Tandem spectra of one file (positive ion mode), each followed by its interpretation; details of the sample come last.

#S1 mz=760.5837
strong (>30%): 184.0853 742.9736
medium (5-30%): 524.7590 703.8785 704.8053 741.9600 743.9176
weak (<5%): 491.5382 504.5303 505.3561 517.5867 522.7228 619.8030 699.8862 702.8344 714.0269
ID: Ion formula C42H83NO8P+; adduct and structure open. Likely class: Glycerophospholipids. Retention time: 4034 s.

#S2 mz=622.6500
strong (>30%): 622.6490 [C41H84NO2+ precursor]
medium (5-30%): 267.2681 [C18H35O+] 323.3306 [C22H43O+]
weak (<5%): 95.0855 [C7H11+] 130.0861 [C6H12NO2+] 300.3260 [C19H42NO+] 356.3886 [C23H50NO+] 604.6397 [C41H82NO+ loss of H2O]
ID: Tentative composition C41H84NO2+. Retention time: 3993 s.

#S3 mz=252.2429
strong (>30%): 140.1434 [C9H18N+] 153.1385 [C9H17N2+ loss of C6H13N]
medium (5-30%): 98.0965 [C6H12N+] 138.1277 [C9H16N+] 180.1745 [C12H22N+ loss of C3H8N2] 195.1853 [C12H23N2+ loss of C3H7N] 252.2443 [C15H30N3+ precursor]
weak (<5%): 96.0808 100.1122 155.1541
ID: C15H30N3+; most likely C15H29N3 as [M+H]+. No structure assigned. Retention time: 3998 s.

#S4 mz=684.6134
strong (>30%): 264.2684 [C18H34N+] 439.3776 [C27H51O4+] 467.4092 [C29H55O4+]
medium (5-30%): 95.0856 [C7H11+] 109.1012 [C8H13+] 123.1168 [C9H15+] 183.1741 [C12H23O+] 211.2054 [C14H27O+] 236.2368 [C16H30N+] 252.2683 [C17H34N+] 262.2527 [C18H32N+] 282.2788 [C18H36NO+] 290.2840 [C20H36N+] 292.2996 [C20H38N+]
weak (<5%): 97.1012 [C7H13+] 111.1167 165.1636 495.4411 [C31H59O4+]
ID: Ion formula C41H82NO6+; adduct and structure open. Likely class: Glycerolipids. Retention time: 3975 s.

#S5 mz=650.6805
strong (>30%): 295.2995 [C20H39O+] 323.3305 [C22H43O+] 650.6807 [C43H88NO2+ precursor]
medium (5-30%): 267.2682 [C18H35O+] 632.6711 [C43H86NO+ loss of H2O]
weak (<5%): 95.0856 [C7H11+] 97.1012 [C7H13+] 109.1012 [C8H13+] 184.0738 324.3618 [C22H46N+] 326.3409 328.3564 [C21H46NO+] 338.3409 [C22H44NO+] 351.3634 [C24H47O+] 352.3931 [C24H50N+] 356.3904 [C23H50NO+] 366.3766 594.5059
ID: Tentative composition C43H88NO2+. Retention time: 4076 s.

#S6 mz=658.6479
strong (>30%): 292.2998 [C20H38N+]
medium (5-30%): 264.2686 [C18H34N+] 280.2997 [C19H38N+] 282.2792 [C18H36NO+] 310.3104 [C20H40NO+]
weak (<5%): 252.2685 527.5856 640.6386 658.6483 [C44H84NO2+ precursor]
ID: Ion formula C44H84NO2+; adduct and structure open. Likely class: Sphingolipids. Retention time: 3948 s.

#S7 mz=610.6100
strong (>30%): 354.3727 [C23H48NO+]
medium (5-30%): 282.2790 [C18H36NO+] 285.0095 300.2894 [C18H38NO2+] 310.3453 [C21H44N+] 352.3628 574.5894 [C39H76NO+ loss of 2 H2O] 591.6664 592.5997 [C39H78NO2+ loss of H2O]
weak (<5%): 95.0856 97.1012 264.2688 [C18H34N+] 270.2788 296.3311 [C20H42N+] 297.3343 353.3968 355.0699 368.3880 [C24H50NO+]
ID: [M+H]+ of Cer 39:0;O2, C39H79NO3. Retention time: 3989 s.

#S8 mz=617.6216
strong (>30%): 95.0856 [C7H11+] 109.1012 [C8H13+] 123.1167 [C9H15+] 137.1323 [C10H17+] 617.6273 [C42H81O2+ precursor]
medium (5-30%): 97.1012 [C7H13+] 111.1169 [C8H15+] 113.0597 [C6H9O2+] 121.1011 [C9H13+] 125.1322 [C9H17+] 135.1169 [C10H15+] 137.0960 [C9H13O+] 151.1116 [C10H15O+] 151.1480 [C11H19+] 155.1066 [C9H15O2+] 165.1634 [C12H21+] 169.1217 [C10H17O2+] 599.6141 [C42H79O+ loss of H2O]
ID: Formula only (level 4): ion C42H81O2+; adduct uncertain. Retention time: 3981 s.

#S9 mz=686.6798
strong (>30%): 264.2685 [C18H34N+] 292.2998 [C20H38N+]
medium (5-30%): 252.2684 [C17H34N+] 280.2997 [C19H38N+] 282.2791 [C18H36NO+] 310.3104 [C20H40NO+]
weak (<5%): 668.6697 686.6776 [C46H88NO2+ precursor]
ID: [M+H-H2O]+ of Cer 46:2;O2, C46H89NO3 (rule-based lipid annotation). Retention time: 4037 s.

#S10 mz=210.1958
strong (>30%): 138.1275 [C9H16N+ loss of C3H8N2] 153.1384 [C9H17N2+ loss of C3H7N]
medium (5-30%): 98.0965 [C6H12N+] 113.1073 [C6H13N2+ loss of C6H11N] 150.0907 150.1273 [C10H16N+ loss of C2H8N2] 193.1697 [C12H21N2+ loss of NH3] 210.1951 [C12H24N3+ precursor]
weak (<5%): 96.0808 148.1121 149.1193 164.1072 168.1386 192.1375
ID: C12H24N3+; most likely C12H23N3 as [M+H]+. No structure assigned. Retention time: 4072 s.

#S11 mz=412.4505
strong (>30%): 282.3157 [C19H40N+] 284.3313 [C19H42N+] 300.3260 [C19H42NO+]
medium (5-30%): 412.4514 [C27H58NO+ precursor]
weak (<5%): 268.2999 283.3209 301.3295 368.4250
ID: C27H58NO+; most likely C27H58NO as [M]+. No structure assigned. Likely class: Organonitrogen compounds. Retention time: 4019 s.

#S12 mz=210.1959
strong (>30%): 138.1276 [C9H16N+ loss of C3H8N2] 153.1385 [C9H17N2+ loss of C3H7N]
medium (5-30%): 96.0807 [C6H10N+] 98.0965 [C6H12N+] 113.1072 [C6H13N2+ loss of C6H11N] 148.1120 150.0914 150.1275 [C10H16N+ loss of C2H8N2] 193.1694 [C12H21N2+ loss of NH3] 210.1944 [C12H24N3+ precursor]
weak (<5%): 149.1194 153.1111 164.1071 168.1383 192.1385
ID: C12H24N3+; most likely C12H23N3 as [M+H]+. No structure assigned. Retention time: 4134 s.

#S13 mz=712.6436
strong (>30%): 95.0856 [C7H11+] 109.1012 [C8H13+] 264.2685 [C18H34N+] 439.3777 [C27H51O4+] 467.4095 [C29H55O4+] 495.4407 [C31H59O4+]
medium (5-30%): 97.1012 [C7H13+] 111.1169 [C8H15+] 123.1169 [C9H15+] 137.1324 [C10H17+] 183.1743 [C12H23O+] 211.2054 [C14H27O+] 236.2371 [C16H30N+] 239.2369 [C16H31O+] 282.2791 [C18H36NO+] 523.4716 [C33H63O4+]
weak (<5%): 155.1429 262.2527 [C18H32N+]
ID: Ion formula C43H86NO6+; adduct and structure open. Likely class: Glycerolipids. Retention time: 4059 s.

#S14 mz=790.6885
strong (>30%): 95.0855 [C7H11+] 121.1010 [C9H13+] 493.4240 [C31H57O4+] 519.4396 [C33H59O4+] 547.4713 [C35H63O4+] 573.4866 [C37H65O4+]
medium (5-30%): 97.1012 [C7H13+] 109.1011 [C8H13+] 123.1167 [C9H15+] 135.1166 [C10H15+] 137.1323 [C10H17+] 149.1322 [C11H17+] 184.0730 237.2209 [C16H29O+] 311.2575 [C19H35O3+] 491.4085 [C31H55O4+] 545.4551 [C35H61O4+] 575.5023 [C37H67O4+]
ID: [M+NH4]+ of TG 46:3, C49H88O6 (rule-based lipid annotation). Retention time: 4091 s.

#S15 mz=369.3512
strong (>30%): 369.3518 [C27H45+ precursor]
medium (5-30%): 95.0855 [C7H11+] 109.1012 [C8H13+] 135.1167 [C10H15+] 147.1167 [C11H15+] 149.1323 [C11H17+] 161.1324 [C12H17+] 175.1479 [C13H19+] 189.1634 [C14H21+] 215.1791 [C16H23+] 243.2104 [C18H27+] 257.2260 [C19H29+] 259.2416 [C19H31+]
weak (<5%): 123.1167 [C9H15+] 163.1481 [C12H19+] 203.1789 [C15H23+] 233.2260 [C17H29+] 287.2731 [C21H35+ loss of C6H10]
ID: Ion formula C27H45+; adduct and structure open. Likely class: Steroids and steroid derivatives. Retention time: 4015 s.

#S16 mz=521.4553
strong (>30%): 95.0856 [C7H11+] 97.1012 [C7H13+] 109.1012 [C8H13+] 121.1012 [C9H13+] 135.1168 [C10H15+]
medium (5-30%): 93.0699 [C7H9+] 107.0855 [C8H11+] 111.1169 [C8H15+] 123.1168 [C9H15+] 137.1323 [C10H17+] 149.1324 [C11H17+] 211.2051 [C14H27O+] 237.2212 [C16H29O+] 252.2683 264.2689 265.2717 521.4503 [C33H61O4+ precursor]
weak (<5%): 151.1481 [C11H19+]
ID: C33H61O4+; most likely C33H62O5 as [M+H-H2O]+. No structure assigned. Likely class: Glycerolipids. Retention time: 4132 s.

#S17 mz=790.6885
strong (>30%): 95.0855 [C7H11+] 121.1011 [C9H13+] 184.0731 494.4269 519.4406 [C33H59O4+] 520.4433 548.4737 574.4903
medium (5-30%): 97.1010 [C7H13+] 109.1011 [C8H13+] 123.1167 [C9H15+] 135.1168 [C10H15+] 149.1318 [C11H17+] 209.1896 [C14H25O+] 237.2208 [C16H29O+] 492.4132 493.4238 [C31H57O4+] 547.4692 [C35H63O4+]
ID: triacylglycerol; TG 46:3; C49H88O6; [M+NH4]+. Only the total of carbons and double bonds is known. Retention time: 4085 s.

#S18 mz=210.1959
strong (>30%): 138.1275 [C9H16N+ loss of C3H8N2] 153.1384 [C9H17N2+ loss of C3H7N]
medium (5-30%): 96.0808 [C6H10N+] 98.0964 [C6H12N+] 113.1072 [C6H13N2+ loss of C6H11N] 150.0909 150.1272 [C10H16N+ loss of C2H8N2] 193.1693 [C12H21N2+ loss of NH3] 210.1949 [C12H24N3+ precursor]
weak (<5%): 148.1120 149.1197 164.1060 168.1386 192.1379
ID: C12H24N3+; most likely C12H23N3 as [M+H]+. No structure assigned. Retention time: 4000 s.

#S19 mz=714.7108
strong (>30%): 264.2687 [C18H34N+]
medium (5-30%): 252.2687 [C17H34N+] 282.2794 [C18H36NO+]
weak (<5%): 292.3001 [C20H38N+]
ID: Ion formula C48H92NO2+; adduct and structure open. Likely class: Sphingolipids. Retention time: 4114 s.

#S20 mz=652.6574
strong (>30%): 634.6492 [C42H84NO2+ loss of H2O]
medium (5-30%): 266.2842 [C18H36N+] 284.2947 [C18H38NO+] 294.3152 [C20H40N+] 302.3054 [C18H40NO2+] 312.3262 [C20H42NO+] 340.3572 [C22H46NO+] 368.3889 [C24H50NO+] 616.6374 [C42H82NO+ loss of 2 H2O]
weak (<5%): 95.0856 109.1012 330.3365 606.6550
ID: C42H86NO3+; most likely C42H85NO3 as [M+H]+. No structure assigned. Likely class: Sphingolipids. Retention time: 3983 s.

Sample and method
Source: Homo sapiens
Mass spectrometer: LTQ Orbitrap Velos
Preparation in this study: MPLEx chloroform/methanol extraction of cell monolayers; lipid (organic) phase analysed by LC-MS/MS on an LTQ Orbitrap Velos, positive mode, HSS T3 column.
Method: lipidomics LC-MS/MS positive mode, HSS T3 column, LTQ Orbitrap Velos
Time: 24 h
Treatment: icMERS-CoV infection
Material: primary human airway epithelial cells
Data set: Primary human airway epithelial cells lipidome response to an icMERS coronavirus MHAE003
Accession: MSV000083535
